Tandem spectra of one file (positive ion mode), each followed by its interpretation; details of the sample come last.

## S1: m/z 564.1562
89.0596 2
98.0599 6 = C5H8NO+
101.0598 3
126.0547 9 = C6H8NO2+
129.0546 20 = C6H9O3+
154.0861 17 = C8H12NO2+
178.0862 7 = C10H12NO2+
186.1124 100 = C9H16NO3+
362.0242 3
386.0636 2
546.1472 2
564.1556 78 = C22H21F3N9O6+ (precursor)
-> C22H21F3N9O6+ fits the precursor and fragments; [M+H]+ of C22H20F3N9O6. Structure not assigned. It comes off at 2.7 min.

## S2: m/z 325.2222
75.0443 85 = C3H7O2+
85.0649 2
91.0390 10 = C3H7O3+
97.0647 11 = C6H9O+
99.0804 11 = C6H11O+
113.0597 9 = C6H9O2+
115.0753 35 = C6H11O2+
117.0909 19 = C6H13O2+
131.0702 2
133.0859 100 = C6H13O3+
173.1172 18 = C9H17O3+
191.1275 23 = C9H19O4+
249.1696 4 = C12H25O5+
325.2238 16 = C15H33O7+ (precursor)
-> Likely formula C15H32O7 ([M+H]+, ion C15H33O7+). Estimated probability 0.97. It comes off at 2.6 min.
Structure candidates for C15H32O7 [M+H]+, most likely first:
  CC(O)COCC(COCC(C)OCC(C)O)OCC(C)O 0.12
  CC(O)COC(C)COCC(O)COC(C)COC(C)CO 0.05
  something else 0.83

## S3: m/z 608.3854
87.0442 11 = C4H7O2+
89.0597 100 = C4H9O2+
117.0908 3 = C6H13O2+
131.0703 4
133.0858 71 = C6H13O3+
175.0963 2
177.1122 19 = C8H17O4+
221.1381 3 = C10H21O5+
283.1765 2
445.0115 2
591.3546 7
-> C26H54O14, [M+NH4]+: HO-PEG13-OH or an isomer (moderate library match). OCCOCCOCCOCCOCCOCCOCCOCCOCCOCCOCCOCCOCCO. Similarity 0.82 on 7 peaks. It comes off at 2.7 min.

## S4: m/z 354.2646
81.0698 3
107.0851 3
128.1070 7 = C7H14NO+
154.1224 3
182.1531 2
208.1695 3
300.2332 3
318.2427 16 = C20H32NO2+
336.2533 100 = C20H34NO3+
354.2643 91 = C20H36NO4+ (precursor)
-> Likely formula C20H35NO4 ([M+H]+, ion C20H36NO4+). Estimated probability 0.84. It comes off at 3.1 min.

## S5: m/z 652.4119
87.0441 13 = C4H7O2+
89.0597 100 = C4H9O2+
131.0701 5 = C6H11O3+
133.0858 64 = C6H13O3+
175.0958 3 = C8H15O4+
177.1119 17 = C8H17O4+
624.6952 2
635.3824 6
-> Level 3: C28H58O15 | [M+NH4]+ | HO-PEG14-OH or isomer | OCCOCCOCCOCCOCCOCCOCCOCCOCCOCCOCCOCCOCCOCCO. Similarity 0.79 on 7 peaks. It comes off at 2.7 min.

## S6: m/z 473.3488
98.0600 3
112.1120 4 = C7H14N+
121.0283 17 = C7H5O2+
178.0861 100 = C10H12NO2+
180.1384 6 = C11H18NO+
208.1694 85 = C13H22NO+
249.1596 75 = C14H21N2O2+
279.2429 72 = C17H31N2O+
455.3379 3
473.3481 53 = C27H45N4O3+ (precursor)
-> Likely formula C27H44N4O3 ([M+H]+, ion C27H45N4O3+). Likely class: Benzene and substituted derivatives. Estimated probability 0.88. It comes off at 2.9 min.

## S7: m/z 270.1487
79.0544 3 = C6H7+
103.0541 26 = C8H7+
107.0491 16 = C7H7O+
121.0647 1
122.0964 44 = C8H12N+
131.0491 32 = C9H7O+
149.0597 5 = C9H9O2+
182.1539 1
270.1487 100 = C17H20NO2+ (precursor)
-> Likely formula C17H19NO2 ([M+H]+, ion C17H20NO2+). Estimated probability 0.92. It comes off at 2.7 min.

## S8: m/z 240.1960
86.0601 12 = C4H8NO+
87.0441 23 = C4H7O2+
98.0600 7 = C5H8NO+
102.0551 3
104.0706 100 = C4H10NO2+
116.0705 10 = C5H10NO2+
170.1174 10 = C9H16NO2+
172.1331 56 = C9H18NO2+
240.1958 80 = C14H26NO2+ (precursor)
-> Likely formula C14H25NO2 ([M+H]+, ion C14H26NO2+). Estimated probability 0.93. It comes off at 2.8 min.
Structure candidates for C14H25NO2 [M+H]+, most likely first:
  CC(C)=CCN(CC=C(C)C)CCCC(=O)O (in silico) 0.11
  something else 0.89

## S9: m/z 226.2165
84.0808 5 = C5H10N+
84.9598 12
90.0913 59 = C4H12NO+
102.0914 9 = C5H12NO+
102.9701 2
114.9563 2
143.9969 8
156.1383 18 = C9H18NO+
158.1540 42 = C9H20NO+
161.9690 3
162.0074 18
180.0183 3
184.1700 2
226.2165 100 = C14H28NO+ (precursor)
-> Ion formula C14H28NO+; adduct and structure open. Estimated probability 0.99. It comes off at 2.8 min.

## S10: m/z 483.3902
84.0808 6 = C5H10N+
98.0964 20 = C6H12N+
112.1120 7 = C7H14N+
115.1229 25 = C6H15N2+
137.0595 1 = C8H9O2+
249.1492 1 = C15H21O3+
320.2225 2
349.2486 1
377.2795 16
409.3056 11 = C23H41N2O4+
433.3538 1 = C25H45N4O2+
451.3630 6 = C25H47N4O3+
466.3635 3 = C26H48N3O4+
483.3902 100 = C26H51N4O4+ (precursor)
-> Likely formula C26H50N4O4 ([M+H]+, ion C26H51N4O4+). Estimated probability 0.85. It comes off at 2.9 min.

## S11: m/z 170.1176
79.0544 37 = C6H7+
81.0700 14 = C6H9+
83.0856 53 = C6H11+
86.0599 13 = C4H8NO+
93.0699 16 = C7H9+
97.1012 100 = C7H13+
107.0855 92 = C8H11+
112.0474 12
124.1121 68 = C8H14N+
125.0960 100 = C8H13O+
135.0803 51 = C9H11O+
142.1226 44 = C8H16NO+
153.0911 27 = C9H13O2+
170.1174 96 = C9H16NO2+ (precursor)
-> Ion formula C9H16NO2+; adduct and structure open. Estimated probability 1.00. It comes off at 2.5 min.

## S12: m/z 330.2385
84.0808 7 = C5H10N+
86.0964 18 = C5H12N+
90.9767 5
112.1119 20 = C7H14N+
132.1017 4
171.1491 100 = C9H19N2O+
185.1646 14 = C10H21N2O+
199.1439 42 = C10H19N2O2+
213.1597 7 = C11H21N2O2+
231.1717 9
256.1907 16 = C14H26NO3+
271.1186 9
286.1410 4
313.2484 34
-> Likely formula C16H31N3O4 ([M+H]+, ion C16H32N3O4+). Estimated probability 0.94. It comes off at 2.4 min.
Structure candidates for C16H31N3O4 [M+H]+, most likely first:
  Val-Val-Ile, CCC(C)C(NC(=O)C(NC(=O)C(N)C(C)C)C(C)C)C(=O)O 0.25
  Val-Val-Leu, CC(C)CC(NC(=O)C(NC(=O)C(N)C(C)C)C(C)C)C(=O)O 0.16
  something else 0.59

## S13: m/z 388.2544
87.0441 4 = C4H7O2+
89.0597 100 = C4H9O2+
107.0701 2
133.0858 70 = C6H13O3+
177.1120 22 = C8H17O4+
221.1382 3
283.1750 4
327.2013 3
371.2274 31 = C16H35O9+
-> C16H34O9, seen as [M+NH4]+; assigned to Octaethylene glycol, OCCOCCOCCOCCOCCOCCOCCOCCO. Likely class: Organooxygen compounds. Estimated probability 0.92. It comes off at 2.3 min.
Structure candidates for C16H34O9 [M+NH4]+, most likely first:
  Octaethylene glycol, OCCOCCOCCOCCOCCOCCOCCOCCO 0.92
  something else 0.08

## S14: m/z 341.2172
75.0443 100 = C3H7O2+
87.0440 21 = C4H7O2+
97.0647 23 = C6H9O+
101.0596 21 = C5H9O2+
113.0596 24 = C6H9O2+
113.0709 34
115.0754 46 = C6H11O2+
129.0545 48 = C6H9O3+
131.0703 67 = C6H11O3+
133.0860 43 = C6H13O3+
149.0808 53 = C6H13O4+
189.1120 14
207.1226 44 = C9H19O5+
341.2159 16 = C15H33O8+ (precursor)
-> Likely formula C15H32O8 ([M+H]+, ion C15H33O8+). Likely class: Glycerolipids. Estimated probability 0.96. It comes off at 2.3 min.

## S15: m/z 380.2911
110.0964 6 = C7H12N+
112.0756 20 = C6H10NO+
112.1120 20 = C7H14N+
126.0548 11 = C6H8NO2+
153.1023 6 = C8H13N2O+
154.0861 77 = C8H12NO2+
171.1127 29 = C8H15N2O2+
207.1377 13 = C13H19O2+
235.1328 37 = C14H19O3+
291.2063 7 = C17H27N2O2+
292.1905 52 = C17H26NO3+
309.2171 18 = C17H29N2O3+
363.2641 52 = C21H35N2O3+
380.2906 100 = C21H38N3O3+ (precursor)
-> Likely formula C21H37N3O3 ([M+H]+, ion C21H38N3O3+). Estimated probability 0.96. It comes off at 3.0 min.

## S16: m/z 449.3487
112.1121 5 = C7H14N+
121.0283 18 = C7H5O2+
127.1116 5 = C8H15O+
178.0862 97 = C10H12NO2+
184.1695 100 = C11H22NO+
249.1596 78 = C14H21N2O2+
255.2430 83 = C15H31N2O+
431.3355 3
449.3483 68 = C25H45N4O3+ (precursor)
-> Likely formula C25H44N4O3 ([M+H]+, ion C25H45N4O3+). Likely class: Benzene and substituted derivatives. Estimated probability 0.99. It comes off at 2.9 min.
Structure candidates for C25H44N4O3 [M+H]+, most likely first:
  CCCCCCCC(=O)NCCCNCCCCNCCCNC(=O)c1ccc(O)cc1 (in silico) 0.23
  something else 0.77

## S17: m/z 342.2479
75.0443 60 = C3H7O2+
86.0965 16
91.0390 7 = C3H7O3+
97.0648 9 = C6H9O+
115.0753 26 = C6H11O2+
117.0910 16 = C6H13O2+
132.1017 13
133.0858 100 = C6H13O3+
173.1172 23 = C9H17O3+
183.1127 9
191.1276 33
229.1546 8
249.1696 12 = C12H25O5+
325.2218 64 = C15H33O7+
-> Likely formula C15H32O7 ([M+NH4]+, ion C15H36NO7+). Estimated probability 0.98. It comes off at 2.6 min.
Structure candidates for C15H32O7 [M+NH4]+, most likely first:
  CC(O)COCC(COCC(C)OCC(C)O)OCC(C)O 0.12
  something else 0.88

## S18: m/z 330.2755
84.0810 4 = C5H10N+
86.0965 7 = C5H12N+
112.1120 12 = C7H14N+
132.1019 3 = C6H14NO2+
171.1491 44 = C9H19N2O+
185.1644 5 = C10H21N2O+
199.1439 20 = C10H19N2O2+
224.1645 4
231.1697 5 = C11H23N2O3+
256.1908 13 = C14H26NO3+
271.1180 3
273.2167 3 = C14H29N2O3+
313.2484 28 = C17H33N2O3+
330.2750 100 = C17H36N3O3+ (precursor)
-> Likely formula C17H35N3O3 ([M+H]+, ion C17H36N3O3+). Estimated probability 0.92. It comes off at 2.4 min.
Structure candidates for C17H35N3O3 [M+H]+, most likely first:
  NCCCNCCCCNC(=O)CCCCCCCCC(=O)O (in silico) 0.12
  NCCCCNCCCNC(=O)CCCCCCCCC(=O)O (in silico) 0.03
  COC(=O)CCCCCCCC(=O)NCCCCNCCCN (in silico) 0.03
  something else 0.82

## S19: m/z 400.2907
75.0442 61 = C3H7O2+
97.0647 12 = C6H9O+
112.1120 28
115.0752 30 = C6H11O2+
117.0909 26 = C6H13O2+
133.0858 100 = C6H13O3+
173.1172 26 = C9H17O3+
186.1963 26
191.1276 32 = C9H19O4+
198.1850 44 = C12H24NO+
249.1692 14
259.1910 18
269.2584 30
383.2635 54 = C18H39O8+
-> Ion formula C18H42NO8+; adduct and structure open. Another ion of the same compound would help confirm this. Estimated probability 0.95. It comes off at 2.9 min.

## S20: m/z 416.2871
75.0442 89 = C3H7O2+
89.0597 35
97.0648 22 = C6H9O+
113.0596 39 = C6H9O2+
115.0753 66 = C6H11O2+
129.0544 50 = C6H9O3+
131.0702 56 = C6H11O3+
133.0858 100
149.0806 44 = C6H13O4+
189.1121 26 = C9H17O4+
207.1227 57 = C9H19O5+
265.1644 32
323.2075 17 = C16H27N4O3+
399.2589 96 = C19H35N4O5+
-> Ion C19H38N5O5+; neutral C19H37N5O5, RDBE 4; structure open. It comes off at 2.5 min.

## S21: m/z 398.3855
84.0809 28 = C5H10N+
98.0964 11 = C6H12N+
110.0966 4 = C7H12N+
141.1388 3
155.1542 3
181.1700 6 = C11H21N2+
184.1695 100 = C11H22NO+
198.1966 4
253.2274 82 = C15H29N2O+
255.2430 28 = C15H31N2O+
284.2690 11 = C16H34N3O+
298.2849 8 = C17H36N3O+
381.3591 19 = C22H45N4O+
398.3851 16 = C22H48N5O+ (precursor)
-> Likely formula C22H47N5O ([M+H]+, ion C22H48N5O+). Estimated probability 0.91. It comes off at 2.6 min.

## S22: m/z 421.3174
99.0803 3
112.1120 4 = C7H14N+
121.0283 17 = C7H5O2+
156.1383 95 = C9H18NO+
178.0861 100 = C10H12NO2+
227.2117 81 = C13H27N2O+
249.1597 77 = C14H21N2O2+
403.3063 3
421.3170 61 = C23H41N4O3+ (precursor)
-> Likely formula C23H40N4O3 ([M+H]+, ion C23H41N4O3+). Likely class: Benzene and substituted derivatives. Estimated probability 0.99. It comes off at 2.4 min.

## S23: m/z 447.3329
112.0755 5 = C6H10NO+
112.1120 5 = C7H14N+
121.0282 17 = C7H5O2+
125.0960 4 = C8H13O+
178.0860 100 = C10H12NO2+
182.1537 92 = C11H20NO+
249.1595 76 = C14H21N2O2+
253.2272 77 = C15H29N2O+
429.3219 3
447.3324 62 = C25H43N4O3+ (precursor)
-> Likely formula C25H42N4O3 ([M+H]+, ion C25H43N4O3+). Likely class: Benzene and substituted derivatives. Estimated probability 0.98. It comes off at 2.7 min.
Structure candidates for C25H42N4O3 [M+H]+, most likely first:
  CCC=CCCCC(=O)NCCCNCCCCNCCCNC(=O)c1ccc(O)cc1 (in silico) 0.12
  something else 0.88

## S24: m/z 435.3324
86.0965 4 = C5H12N+
90.9765 8
112.1118 7 = C7H14N+
120.0806 4 = C8H10N+
121.0287 15 = C7H5O2+
170.1538 86 = C10H20NO+
178.0861 100 = C10H12NO2+
220.9353 3
241.2274 67 = C14H29N2O+
249.1595 70 = C14H21N2O2+
288.9225 3
397.1397 5
417.1030 4
435.3322 71 = C24H43N4O3+ (precursor)
-> Likely formula C24H42N4O3 ([M+H]+, ion C24H43N4O3+). Likely class: Benzene and substituted derivatives. Estimated probability 0.99. It comes off at 2.7 min.
Structure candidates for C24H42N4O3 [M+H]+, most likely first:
  CCCCCCC(=O)NCCCNCCCCNCCCNC(=O)c1ccc(O)cc1 (in silico) 0.21
  something else 0.79

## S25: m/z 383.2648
75.0443 81 = C3H7O2+
91.0390 15 = C3H7O3+
97.0649 17 = C6H9O+
99.0804 22 = C6H11O+
113.0595 14 = C6H9O2+
115.0754 41 = C6H11O2+
117.0906 34 = C6H13O2+
133.0859 100 = C6H13O3+
173.1173 25 = C9H17O3+
175.1326 10 = C9H19O3+
191.1276 32 = C9H19O4+
197.0773 6
249.1696 14 = C12H25O5+
333.6645 7
-> Likely formula C18H38O8 ([M+H]+, ion C18H39O8+). Estimated probability 0.96. It comes off at 2.9 min.

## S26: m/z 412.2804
111.0440 15 = C6H7O2+
113.0594 4 = C6H9O2+
126.0545 3
153.0909 29 = C9H13O2+
154.0861 8 = C8H12NO2+
172.0966 100 = C8H14NO3+
189.1233 23 = C8H17N2O3+
206.1529 3
242.1855 3
243.1701 61 = C12H23N2O3+
260.1967 84 = C12H26N3O3+
394.2681 11
395.2501 2
412.2780 39 = C21H38N3O5+ (precursor)
-> Likely formula C21H37N3O5 ([M+H]+, ion C21H38N3O5+). Estimated probability 0.87. It comes off at 2.7 min.

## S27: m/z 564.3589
87.0441 11 = C4H7O2+
89.0597 100 = C4H9O2+
131.0703 3 = C6H11O3+
133.0859 70 = C6H13O3+
175.0965 2 = C8H15O4+
177.1121 18 = C8H17O4+
221.1383 4 = C10H21O5+
283.1765 2
547.3320 11 = C24H51O13+
-> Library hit: dodecaethylene glycol; C24H50O13; [M+NH4]+; OCCOCCOCCOCCOCCOCCOCCOCCOCCOCCOCCOCCO. Compound class: Organooxygen compounds. It comes off at 2.6 min.

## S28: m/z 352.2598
75.0919 14 = C3H11N2+
112.1120 22 = C7H14N+
126.0550 22 = C6H8NO2+
129.1385 82 = C7H17N2+
146.1650 51 = C7H20N3+
155.1174 4 = C8H15N2O+
165.0908 18 = C10H13O2+
207.1015 32 = C12H15O3+
263.1755 14 = C15H23N2O2+
264.1593 87 = C15H22NO3+
281.1856 20 = C15H25N2O3+
305.9120 4
335.2328 40 = C19H31N2O3+
352.2589 100 = C19H34N3O3+ (precursor)
-> Likely formula C19H33N3O3 ([M+H]+, ion C19H34N3O3+). Estimated probability 0.93. It comes off at 2.7 min.

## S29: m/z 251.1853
99.0804 6 = C6H11O+
101.0960 2
115.0753 5 = C6H11O2+
117.0909 100 = C6H13O2+
135.1015 2
175.1327 16 = C9H19O3+
233.1748 2
251.1853 18 = C12H27O5+ (precursor)
-> Likely formula C12H26O5 ([M+H]+, ion C12H27O5+). Likely class: Organooxygen compounds. Estimated probability 1.00. It comes off at 2.7 min.
Structure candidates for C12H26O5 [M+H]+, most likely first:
  CC(O)COCC(C)OC(C)COCC(C)O 0.29
  Tetrapropylene glycol, CC(O)COC(C)COC(C)COC(C)CO 0.18
  CC(O)COC(C)COCC(C)OCC(C)O 0.17
  1-[2-[2-(2-hydroxypropoxy)propoxy]propoxy]propan-2-ol, CC(O)COCC(C)OCC(C)OCC(C)O 0.09
  3-[3-[3-(3-hydroxypropoxy)propoxy]propoxy]propan-1-ol, OCCCOCCCOCCCOCCCO 0.09
  something else 0.18

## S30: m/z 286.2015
85.0285 100 = C4H5O2+
97.1014 3
125.0960 10 = C8H13O+
144.1018 3
227.1277 12 = C12H19O4+
286.2010 52 = C15H28NO4+ (precursor)
-> Ion formula C15H28NO4+; adduct and structure open. Likely class: Fatty Acyls. Estimated probability 1.00. It comes off at 3.1 min.

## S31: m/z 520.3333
87.0440 7 = C4H7O2+
89.0597 100 = C4H9O2+
130.0577 3
131.0700 4
133.0858 68 = C6H13O3+
154.0859 4 = C8H12NO2+
175.0968 3
177.1121 23 = C8H17O4+
186.1124 21 = C9H16NO3+
187.1157 16
188.1171 11
221.1376 3
283.1750 3
503.3046 15 = C22H47O12+
-> Ion formula C22H50NO12+; adduct and structure open. Likely class: Organooxygen compounds. Estimated probability 0.98. It comes off at 2.6 min.

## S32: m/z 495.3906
84.0808 85 = C5H10N+
249.1483 32 = C15H21O3+
267.1590 31 = C15H23O4+
318.2062 62
320.2222 25 = C19H30NO3+
349.2480 79 = C20H33N2O3+
350.2321 35 = C20H32NO4+
363.2639 31 = C21H35N2O3+
381.2746 75 = C21H37N2O4+
395.2899 100 = C22H39N2O4+
409.3060 67 = C23H41N2O4+
466.3643 26 = C26H48N3O4+
478.3637 57 = C27H48N3O4+
495.3884 72 = C27H51N4O4+ (precursor)
-> Ion formula C27H51N4O4+; adduct and structure open. Estimated probability 0.96. It comes off at 3.0 min.

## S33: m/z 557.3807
84.0808 10 = C5H10N+
112.1120 100 = C7H14N+
121.0282 8 = C7H5O2+
129.1388 2
178.0861 48 = C10H12NO2+
235.1441 22 = C13H19N2O2+
252.1708 5 = C13H22N3O2+
288.2068 13 = C17H26N3O+
306.2175 89 = C17H28N3O2+
539.3682 4 = C30H47N6O3+
557.3806 65 = C30H49N6O4+ (precursor)
-> Likely formula C30H48N6O4 ([M+H]+, ion C30H49N6O4+). Likely class: Benzene and substituted derivatives. Estimated probability 0.99. It comes off at 2.9 min.
Structure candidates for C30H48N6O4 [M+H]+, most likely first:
  O=C(NCCCNCCCNCCCCNCCCNCCCNC(=O)c1ccccc1O)c1ccccc1O (in silico) 0.15
  O=C(NCCCNCCCNCCCCNCCCNCCCNC(=O)c1ccc(O)cc1)c1ccc(O)cc1 (in silico) 0.05
  something else 0.80

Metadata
Organism: Tunicata
MS platform: 6545 Q-TOF LC/MS
Preparation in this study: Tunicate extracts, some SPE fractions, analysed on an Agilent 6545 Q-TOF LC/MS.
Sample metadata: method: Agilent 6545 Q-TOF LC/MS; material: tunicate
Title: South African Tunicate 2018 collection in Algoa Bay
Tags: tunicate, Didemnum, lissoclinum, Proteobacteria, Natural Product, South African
